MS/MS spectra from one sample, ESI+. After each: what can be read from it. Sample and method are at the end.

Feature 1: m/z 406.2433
149.1316:999[C11H17+] 329.1962:519[C17H29O6+ (loss of C2H7NO2)] 269.1732:139[C15H25O4+] 150.1360:108 107.0844:103[C8H11+] 93.0691:95[C7H9+] 330.1931:62 209.1501:57 121.0983:49
Interpretation: Ion C19H36NO8+, likely [M+NH4]+ of C19H32O8; structure open. Likely class: Carboxylic acids and derivatives. Estimated probability 0.97. Retention time: 313 s.

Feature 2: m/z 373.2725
355.2618:999[C24H35O2+ (loss of H2O)] 337.2507:350[C24H33O+ (loss of 2 H2O)] 371.1626:342 373.2708:244[C24H37O3+ (precursor)] 356.2688:198[C24H36O2+•] 145.0982:150 211.1455:150 371.1981:138 147.1114:131 133.1031:117
Interpretation: Ion formula C24H37O3+; adduct and structure open. Estimated probability 0.98. Retention time: 325 s.

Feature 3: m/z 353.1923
353.1924:999[C17H30NaO6+ (precursor)] 293.1732:192 351.2129:86 95.0832:34 81.0676:28 109.1022:27 151.1479:23[C11H19+] 291.1947:18 292.1957:16 294.1783:16
Interpretation: Ion C17H30NaO6+, likely [M+Na]+ of C17H30O6; structure open. Estimated probability 0.96. Retention time: 332 s.
Possible structures for C17H30O6 [M+Na]+ (probability): 0.11 (3,7-diacetyloxy-2,8-dimethylnonan-5-yl) acetate, CC(=O)OC(CC(OC(C)=O)C(C)C)CC(OC(C)=O)C(C)C; 0.11 2,2-bis(acetyloxymethyl)nonyl acetate, CCCCCCCC(COC(C)=O)(COC(C)=O)COC(C)=O; 0.78 something else

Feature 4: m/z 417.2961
312.2519:999[C18H34NO3+] 399.2845:655[C21H39N2O5+ (loss of H2O)] 106.0491:339[C3H8NO3+] 199.1685:303[C12H23O2+] 145.0595:239[C5H9N2O3+] 415.2655:209 313.2546:151 237.2228:139 163.0699:128 400.2885:128
Interpretation: Ion C21H41N2O6+, likely [M+H]+ of C21H40N2O6; structure open. Estimated probability 0.88. Retention time: 338 s.
Possible structures for C21H40N2O6 [M+H]+ (probability): 0.17 CCCCCCCCCCCCCC(O)CC(=O)NCC(=O)NC(CO)C(=O)O (in silico); 0.04 CC(C)CCCCCCCCCCC(O)CC(=O)NCC(=O)NC(CO)C(=O)O (in silico); 0.79 something else

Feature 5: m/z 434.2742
357.2264:999[C19H33O6+ (loss of C2H7NO2)] 297.2069:903[C17H29O4+] 177.1636:733[C13H21+] 237.1848:564[C15H25O2+] 107.0864:278 95.0845:267[C7H11+] 135.1156:237[C10H15+] 149.1286:174 121.1009:170[C9H13+] 295.2315:165
Interpretation: Ion C21H40NO8+, likely [M+NH4]+ of C21H36O8; structure open. Likely class: Carboxylic acids and derivatives. Estimated probability 0.98. Retention time: 341 s.
Possible structures for C21H36O8 [M+NH4]+ (probability): 0.07 [7-acetyloxy-4,4-bis(3-acetyloxypropyl)heptyl] acetate, CC(=O)OCCCC(CCCOC(C)=O)(CCCOC(C)=O)CCCOC(C)=O; 0.05 [(2S,3S,4R)-2,3,4-triacetyloxytridecyl] acetate, CCCCCCCCCC(OC(C)=O)C(OC(C)=O)C(COC(C)=O)OC(C)=O; 0.88 something else

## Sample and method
Source: Homo sapiens
Acquired on: maXis impact HD
Preparation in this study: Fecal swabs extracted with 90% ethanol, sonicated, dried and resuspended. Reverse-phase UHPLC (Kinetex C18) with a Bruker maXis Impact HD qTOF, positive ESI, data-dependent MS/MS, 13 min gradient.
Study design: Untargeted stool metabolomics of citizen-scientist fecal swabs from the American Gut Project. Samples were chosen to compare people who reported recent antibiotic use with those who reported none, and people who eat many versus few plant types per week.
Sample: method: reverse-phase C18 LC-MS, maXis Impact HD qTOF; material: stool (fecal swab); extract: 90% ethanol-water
Data set: American Gut Phase 1 - Metabolomics
